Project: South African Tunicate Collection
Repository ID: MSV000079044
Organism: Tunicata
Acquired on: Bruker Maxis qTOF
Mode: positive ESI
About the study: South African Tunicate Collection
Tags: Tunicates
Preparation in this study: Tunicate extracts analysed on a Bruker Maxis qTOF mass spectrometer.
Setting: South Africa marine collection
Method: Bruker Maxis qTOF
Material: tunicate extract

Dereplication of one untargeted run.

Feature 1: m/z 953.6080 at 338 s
[412.2813 60] = C24H39NNaO3+
[413.2801 66]
[430.2980 54] = C26H40NO4+
[431.2943 69]
[466.3154 65]
[467.3217 48]
[488.2969 999]
[489.2994 337]
[490.3022 86]
[504.2611 52]
[932.6263 48]
[933.6340 44]
[953.6042 217] = C52H86N2NaO12+ precursor
What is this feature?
Ion formula C52H86N2NaO12+; adduct and structure open. Class: Steroids and steroid derivatives.

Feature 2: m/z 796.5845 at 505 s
[125.0629 82]
[131.9681 78]
[184.0733 999] = C5H15NO4P+
[185.0772 98]
[191.1848 82]
[313.2801 119]
[357.3141 82] = C25H41O+
[462.2806 88]
[497.3452 52]
[539.2908 70]
[549.4860 71] = C35H65O4+
[609.5268 55]
[667.3334 80]
[796.5838 417] = C45H83NO8P+ precursor
Annotation?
Ion formula C45H83NO8P+; adduct and structure open. Class: Glycerophospholipids.

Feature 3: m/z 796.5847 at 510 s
[125.0020 114]
[173.1497 78]
[184.0727 999] = C5H15NO4P+
[185.0745 123]
[313.2770 115]
[355.2876 58]
[357.2302 58]
[481.3163 61]
[495.3416 86] = C25H52O7P+
[539.2704 62]
[549.4976 94] = C32H70O4P+
[550.4865 78] = C34H64NO4+
[657.2366 76]
[796.5818 436] = C45H83NO8P+ precursor
Annotation?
Ion formula C45H83NO8P+; adduct and structure open. Class: Glycerophospholipids.

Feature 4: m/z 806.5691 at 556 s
[124.9991 65] = C2H6O4P+
[184.0726 999] = C5H15NO4P+
[185.0749 88]
[197.0955 56]
[221.1402 53]
[251.2750 52] = C18H35+
[292.2713 59]
[421.2545 58]
[507.8394 53]
[553.2635 64]
[557.3070 53]
[630.4091 47] = C33H61NO8P+
[692.5731 54] = C42H79NO4P+
[806.5742 299] = C46H81NO8P+ precursor
Which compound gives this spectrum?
Level 3: PC 38:6 | C46H80NO8P | [M+H]+.

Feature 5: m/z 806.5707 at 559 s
[125.0053 59]
[184.0735 999] = C5H15NO4P+
[185.0732 160]
[248.1011 57]
[325.2848 51]
[335.2891 54]
[421.2528 70]
[497.3131 75]
[504.3305 111]
[507.2999 62]
[545.4131 60] = C34H58O3P+
[787.5683 62]
[802.5521 59]
[806.5689 340] = C46H81NO8P+ precursor
Best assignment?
Level 3: PC 38:6 | C46H80NO8P | [M+H]+.

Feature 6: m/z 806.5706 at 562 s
[98.9837 53] = H4O4P+
[125.0044 57]
[184.0730 999] = C5H15NO4P+
[185.0753 58]
[325.2727 59] = C20H37O3+
[328.2903 47]
[335.2214 53] = C20H31O4+
[497.3090 46]
[504.3281 236] = C29H47NO4P+
[505.3285 70]
[575.4886 50]
[803.5200 76]
[804.5790 48]
[806.5681 324] = C46H81NO8P+ precursor
Annotation?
Fragments are those of a phosphatidylcholine. Mass fits PC 38:6, C46H80NO8P, as [M+H]+.

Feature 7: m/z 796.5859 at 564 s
[183.8567 49]
[184.0731 999] = C5H15NO4P+
[185.0763 47]
[313.2711 96]
[314.2789 45]
[505.3194 53]
[539.2886 115]
[609.5272 79]
[610.5183 83]
[779.5239 52]
[793.5091 47]
[794.4244 48]
[794.5652 149]
[796.5785 366] = C45H83NO8P+ precursor
Which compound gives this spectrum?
Ion formula C45H83NO8P+; adduct and structure open. Class: Glycerophospholipids.

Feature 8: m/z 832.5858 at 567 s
[124.9997 101] = C2H6O4P+
[135.1145 66]
[184.0732 999] = C5H15NO4P+
[185.0788 116]
[208.1322 61] = C12H18NO2+
[307.2568 67]
[328.2814 95]
[396.3046 62]
[575.4270 60]
[812.6117 61]
[828.5541 50]
[829.5637 100]
[830.5562 75]
[832.5767 211]
Identity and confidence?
phosphatidylcholine; PC 40:7; C48H82NO8P; [M+H]+.
